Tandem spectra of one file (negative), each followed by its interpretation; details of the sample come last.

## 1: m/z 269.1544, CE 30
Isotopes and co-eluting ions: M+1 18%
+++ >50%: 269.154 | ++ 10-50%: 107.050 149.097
Ion C18H21O2-, likely [M-H]- of C18H22O2; structure open. Class: Benzene and substituted derivatives. Confidence 1.00. Elutes at 5.6 min.

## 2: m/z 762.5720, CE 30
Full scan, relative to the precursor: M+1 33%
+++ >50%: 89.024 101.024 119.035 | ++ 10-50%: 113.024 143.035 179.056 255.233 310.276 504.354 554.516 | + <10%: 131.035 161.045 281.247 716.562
Main product ions: 554.516 C34H68NO4-, 179.056 C6H11O6-, 119.035 C4H7O4-, 113.024 C5H5O3-, 101.024 C4H5O3-, 89.024 C3H5O3-. Ion formula C41H80NO11-; adduct and structure open. Confidence 0.97. Elutes at 5.6 min.

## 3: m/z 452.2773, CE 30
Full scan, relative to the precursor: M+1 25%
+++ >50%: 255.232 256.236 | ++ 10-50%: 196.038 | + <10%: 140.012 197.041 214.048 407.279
Lipid: LPE 16:0 (C21H44NO7P, [M-H]-). Elutes at 5.6 min.

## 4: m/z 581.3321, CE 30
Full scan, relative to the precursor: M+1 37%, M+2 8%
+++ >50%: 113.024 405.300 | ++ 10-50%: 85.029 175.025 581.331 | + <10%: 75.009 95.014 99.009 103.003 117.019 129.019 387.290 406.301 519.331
Ion formula C31H49O10-; adduct and structure open. Confidence 0.99. Elutes at 5.7 min.

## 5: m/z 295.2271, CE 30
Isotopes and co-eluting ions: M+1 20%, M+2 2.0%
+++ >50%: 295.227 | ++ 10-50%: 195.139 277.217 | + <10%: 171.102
Ion formula C18H31O3-; adduct and structure open. Possibly formed in the source. Confidence 1.00. Elutes at 5.7 min.

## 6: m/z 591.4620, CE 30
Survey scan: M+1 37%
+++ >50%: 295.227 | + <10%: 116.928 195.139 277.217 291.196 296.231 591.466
Fragment formulas: 295.227 C18H31O3-, 277.217 C18H29O2-, 195.139 C12H19O2-. Ion formula C36H63O6-; adduct and structure open. Confidence 1.00. Elutes at 5.7 min.

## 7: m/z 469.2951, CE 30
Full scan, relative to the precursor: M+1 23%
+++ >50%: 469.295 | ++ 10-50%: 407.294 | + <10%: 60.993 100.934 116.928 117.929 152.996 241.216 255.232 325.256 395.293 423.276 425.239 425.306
Ion C29H41O5-, likely [M-H]- of C29H42O5; structure open. Confidence 0.97. Elutes at 5.7 min.

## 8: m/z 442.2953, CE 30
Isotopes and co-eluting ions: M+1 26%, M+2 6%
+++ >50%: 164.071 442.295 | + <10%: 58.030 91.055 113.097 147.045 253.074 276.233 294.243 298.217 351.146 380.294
Ion C27H40NO4-, likely [M-H]- of C27H41NO4; structure open. Confidence 0.98. Elutes at 5.7 min.

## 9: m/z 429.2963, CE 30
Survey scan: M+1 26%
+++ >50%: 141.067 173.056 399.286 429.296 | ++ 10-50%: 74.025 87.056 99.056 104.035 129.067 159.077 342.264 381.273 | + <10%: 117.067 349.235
Ion C22H41N2O6-, likely [M-H]- of C22H42N2O6; structure open. Confidence 0.99. Elutes at 5.7 min.
Chance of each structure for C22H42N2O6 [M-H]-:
- N-3-hydroxy-13-methyl-hexadecanoyl glycyl-serine, CC(C)CCCCCCCCCCCC(O)CC(=O)NCC(=O)NC(CO)C(=O)O 24%
- CCCCCCCCCCCCCCC(O)CC(=O)NCC(=O)NC(CO)C(=O)O (in silico) 8%
- something else 68%

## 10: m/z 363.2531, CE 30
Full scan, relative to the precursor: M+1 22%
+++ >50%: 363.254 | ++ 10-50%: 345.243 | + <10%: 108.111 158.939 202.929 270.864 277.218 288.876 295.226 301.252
Fragment formulas: 345.243 C22H33O3-, 295.226 C18H31O3-. Ion C22H35O4-, likely [M-H]- of C22H36O4; structure open. Confidence 0.97. Elutes at 5.7 min.
Chance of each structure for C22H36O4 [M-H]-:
- O=C(O)CCCCCCCCCCCCCCCc1c(O)cccc1O (in silico) 12%
- 18-(5-oxo-2H-furan-3-yl)octadec-9-enoic acid, O=C(O)CCCCCCCC=CCCCCCCCCC1=CC(=O)OC1 5%
- something else 83%

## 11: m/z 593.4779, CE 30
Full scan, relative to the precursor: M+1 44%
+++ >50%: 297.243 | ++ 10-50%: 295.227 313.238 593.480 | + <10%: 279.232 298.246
Fragments: 313.238 C18H33O4-, 297.243 C18H33O3-, 295.227 C18H31O3-. Ion formula C36H65O6-; adduct and structure open. Class: Fatty Acyls. Confidence 1.00. Elutes at 5.8 min.

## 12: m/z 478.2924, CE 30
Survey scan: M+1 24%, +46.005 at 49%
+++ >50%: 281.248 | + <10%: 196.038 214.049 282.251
Main product ions: 281.248 C18H33O2-, 196.038 C5H11NO5P-. Fragments are those of a lysophosphatidylethanolamine. Mass fits LPE 18:1, C23H46NO7P, as [M-H]-. Elutes at 5.8 min.

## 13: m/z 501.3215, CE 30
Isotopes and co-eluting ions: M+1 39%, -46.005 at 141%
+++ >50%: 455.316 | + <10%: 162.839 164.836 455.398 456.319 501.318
Ion formula C30H45O6-; adduct and structure open. Confidence 0.99. Elutes at 5.8 min.

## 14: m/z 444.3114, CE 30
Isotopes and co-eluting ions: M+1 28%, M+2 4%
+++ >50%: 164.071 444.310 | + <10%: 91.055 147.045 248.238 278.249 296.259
Ion C27H42NO4-, likely [M-H]- of C27H43NO4; structure open. Confidence 0.99. Elutes at 5.8 min.

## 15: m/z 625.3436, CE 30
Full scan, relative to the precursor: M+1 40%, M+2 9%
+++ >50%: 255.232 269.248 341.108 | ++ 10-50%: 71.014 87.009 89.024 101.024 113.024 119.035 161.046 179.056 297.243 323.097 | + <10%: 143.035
Fragment formulas: 341.108 C12H21O11-, 269.248 C17H33O2-, 255.232 C16H31O2-. Ion C29H53O14-, likely [M+HCOO]- of C28H52O12; structure open. Confidence 0.98. Elutes at 5.8 min.
Chance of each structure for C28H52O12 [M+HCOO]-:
- alpha,alpha'-Trehalose 6-palmitate, CCCCCCCCCCCCCCCC(=O)OCC1OC(OC2OC(CO)C(O)C(O)C2O)C(O)C(O)C1O 8%
- CCCCCCCCCCCCCCCC(=O)OC1C(O)C(CO)OC(OC2OC(CO)C(O)C(O)C2O)C1O 5%
- CCCCCCCCCCCCCCCC(=O)OC1C(CO)OC(OC2(CO)OC(CO)C(O)C2O)C(O)C1O 4%
- CCCCCCCCCCCCCCCC(=O)OCC1OC(CO)(OC2OC(CO)C(O)C(O)C2O)C(O)C1O 4%
- CCCCCCCCCCCCCCCC(=O)OC1C(O)C(CO)OC1(CO)OC1OC(CO)C(O)C(O)C1O 3%
- something else 76%

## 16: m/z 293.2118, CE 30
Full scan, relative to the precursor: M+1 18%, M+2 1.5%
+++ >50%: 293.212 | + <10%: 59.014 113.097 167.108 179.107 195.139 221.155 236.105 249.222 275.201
Assigned ions: 249.222 C17H29O-, 179.107 C11H15O2-, 167.108 C10H15O2-, 113.097 C7H13O-. [M-H]- of C18H30O3. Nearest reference: FA 18:3;O; the fit is partial. Elutes at 5.8 min.

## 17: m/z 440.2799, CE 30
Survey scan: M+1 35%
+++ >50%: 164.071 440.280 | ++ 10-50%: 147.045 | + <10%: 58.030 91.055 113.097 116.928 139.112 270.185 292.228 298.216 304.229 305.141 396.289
Ion C27H38NO4-, likely [M-H]- of C27H39NO4; structure open. Class: Carboxylic acids and derivatives. Confidence 0.94. Elutes at 5.8 min.

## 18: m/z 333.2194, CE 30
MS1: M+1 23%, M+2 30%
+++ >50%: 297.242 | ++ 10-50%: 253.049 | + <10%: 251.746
Ion C18H34ClO3-, likely [M-H]- of C18H35ClO3; structure open. Confidence 0.92. Elutes at 5.8 min.
Chance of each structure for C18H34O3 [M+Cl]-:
- FA 18:1+1O, CCCCCCCCC1OC1CCCCCCCC(=O)O 16%
- something else 84%

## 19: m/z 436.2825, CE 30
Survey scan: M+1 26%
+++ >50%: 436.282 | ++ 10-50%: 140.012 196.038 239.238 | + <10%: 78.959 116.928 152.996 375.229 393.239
Main product ions: 239.238 C16H31O-, 196.038 C5H11NO5P-, 140.012 C2H7NO4P-. Ion formula C21H43NO6P-; adduct and structure open. Confidence 1.00. Elutes at 5.8 min.

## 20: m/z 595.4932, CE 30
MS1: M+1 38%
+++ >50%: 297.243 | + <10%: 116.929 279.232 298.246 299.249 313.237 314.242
Ion formula C36H67O6-; adduct and structure open. Confidence 0.99. Elutes at 5.8 min.

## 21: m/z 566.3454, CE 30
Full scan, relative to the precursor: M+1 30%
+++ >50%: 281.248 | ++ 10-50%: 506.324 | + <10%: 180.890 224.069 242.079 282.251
[M+HCOO]- of LPC 18:1, C26H52NO7P (rule-based lipid annotation). Elutes at 5.8 min.

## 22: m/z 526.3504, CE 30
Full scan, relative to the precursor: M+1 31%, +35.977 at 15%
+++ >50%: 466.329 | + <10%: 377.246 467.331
Ion C25H53NO8P-, likely [M+HCOO]- of C24H52NO6P; structure open. Confidence 0.99. Elutes at 5.8 min.

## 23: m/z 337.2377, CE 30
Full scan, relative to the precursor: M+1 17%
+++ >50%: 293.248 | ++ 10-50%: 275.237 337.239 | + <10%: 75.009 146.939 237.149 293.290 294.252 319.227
Ion C20H33O4-, likely [M-H]- of C20H34O4; structure open. Confidence 0.99. Elutes at 5.8 min.

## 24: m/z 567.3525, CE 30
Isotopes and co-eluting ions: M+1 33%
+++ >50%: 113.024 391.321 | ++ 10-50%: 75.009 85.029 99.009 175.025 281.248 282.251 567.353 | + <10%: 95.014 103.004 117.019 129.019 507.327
Ion formula C31H51O9-; adduct and structure open. Confidence 0.95. Elutes at 5.9 min.

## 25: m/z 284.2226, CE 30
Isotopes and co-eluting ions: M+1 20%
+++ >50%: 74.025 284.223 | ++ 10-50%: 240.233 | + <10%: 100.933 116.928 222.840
[M-H]- of C16H31NO3: Gly-C14:0, CCCCCCCCCCCCCC(=O)NCC(=O)O, or an isomer much like it. Confidence 0.97. Elutes at 5.9 min.
Chance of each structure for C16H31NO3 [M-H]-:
- Gly-C14:0, CCCCCCCCCCCCCC(=O)NCC(=O)O 97%
- something else 3%

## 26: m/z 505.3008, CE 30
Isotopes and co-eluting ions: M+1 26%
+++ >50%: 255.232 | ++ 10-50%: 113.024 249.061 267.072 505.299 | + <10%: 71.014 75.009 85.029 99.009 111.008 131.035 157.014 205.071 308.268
Ion formula C25H45O10-; adduct and structure open. Confidence 0.99. Elutes at 5.9 min.

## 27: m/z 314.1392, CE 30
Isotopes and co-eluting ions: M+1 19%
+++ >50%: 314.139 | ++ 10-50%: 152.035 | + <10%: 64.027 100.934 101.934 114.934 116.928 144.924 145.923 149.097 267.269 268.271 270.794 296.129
Ion C18H20NO4-, likely [M-H]- of C18H21NO4; structure open. Confidence 0.91. Elutes at 5.9 min.
Chance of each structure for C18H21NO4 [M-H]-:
- Cc1cc([N+](=O)[O-])cc(Cc2cc(C(C)(C)C)ccc2O)c1O (in silico) 12%
- something else 88%

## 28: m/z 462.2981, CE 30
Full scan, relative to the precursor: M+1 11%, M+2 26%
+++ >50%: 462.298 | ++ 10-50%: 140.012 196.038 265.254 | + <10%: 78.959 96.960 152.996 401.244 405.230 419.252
Ion formula C23H45NO6P-; adduct and structure open. Confidence 0.99. Elutes at 5.9 min.

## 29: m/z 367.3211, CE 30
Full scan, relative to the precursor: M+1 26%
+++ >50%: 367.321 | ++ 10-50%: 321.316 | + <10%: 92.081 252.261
Ion formula C23H43O3-; adduct and structure open. Confidence 0.99. Elutes at 5.9 min.

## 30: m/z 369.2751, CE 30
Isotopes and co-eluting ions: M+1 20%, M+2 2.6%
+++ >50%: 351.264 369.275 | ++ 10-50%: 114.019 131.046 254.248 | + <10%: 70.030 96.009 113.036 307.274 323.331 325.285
Ion formula C20H37N2O4-; adduct and structure open. Class: Carboxylic acids and derivatives. Confidence 1.00. Elutes at 6.0 min.

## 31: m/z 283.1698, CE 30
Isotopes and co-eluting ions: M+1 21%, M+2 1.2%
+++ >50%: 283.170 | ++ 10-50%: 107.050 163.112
Ion C19H23O2-, likely [M-H]- of C19H24O2; structure open. Class: Benzene and substituted derivatives. Confidence 0.99. Elutes at 6.0 min.
Chance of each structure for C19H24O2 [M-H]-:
- Cc1ccc(O)c(Cc2cc(C)cc(C(C)(C)C)c2O)c1 47%
- something else 53%

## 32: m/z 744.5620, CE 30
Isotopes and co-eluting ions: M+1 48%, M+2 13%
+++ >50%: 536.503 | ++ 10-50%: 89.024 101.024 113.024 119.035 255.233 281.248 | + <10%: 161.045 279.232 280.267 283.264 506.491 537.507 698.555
Ion formula C41H78NO10-; adduct and structure open. Confidence 1.00. Elutes at 6.0 min.

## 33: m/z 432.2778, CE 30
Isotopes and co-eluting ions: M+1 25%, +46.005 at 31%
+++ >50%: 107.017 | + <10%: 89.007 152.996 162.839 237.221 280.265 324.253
Ion C22H42NO5S-, likely [M-H]- of C22H43NO5S; structure open. Confidence 0.97. Elutes at 6.0 min.
Chance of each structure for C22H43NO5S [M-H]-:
- CCCCCCCCCCCCCCCC(=O)NC(CSCC(O)CO)C(=O)O 49%
- CCCCCCCCCCCCCCCC(=O)NC(CSC(CO)CO)C(=O)O 6%
- something else 45%

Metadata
Species: Mus musculus
Mass spectrometer: Thermo Orbitrap Exploris 120
Treatment: sodium fluoride (gavage)
Time: 8 weeks
Material: ileal contents
Dose: 24 mg/kg
Strain: C57BL/6J
Extract: 80% methanol-water
Title: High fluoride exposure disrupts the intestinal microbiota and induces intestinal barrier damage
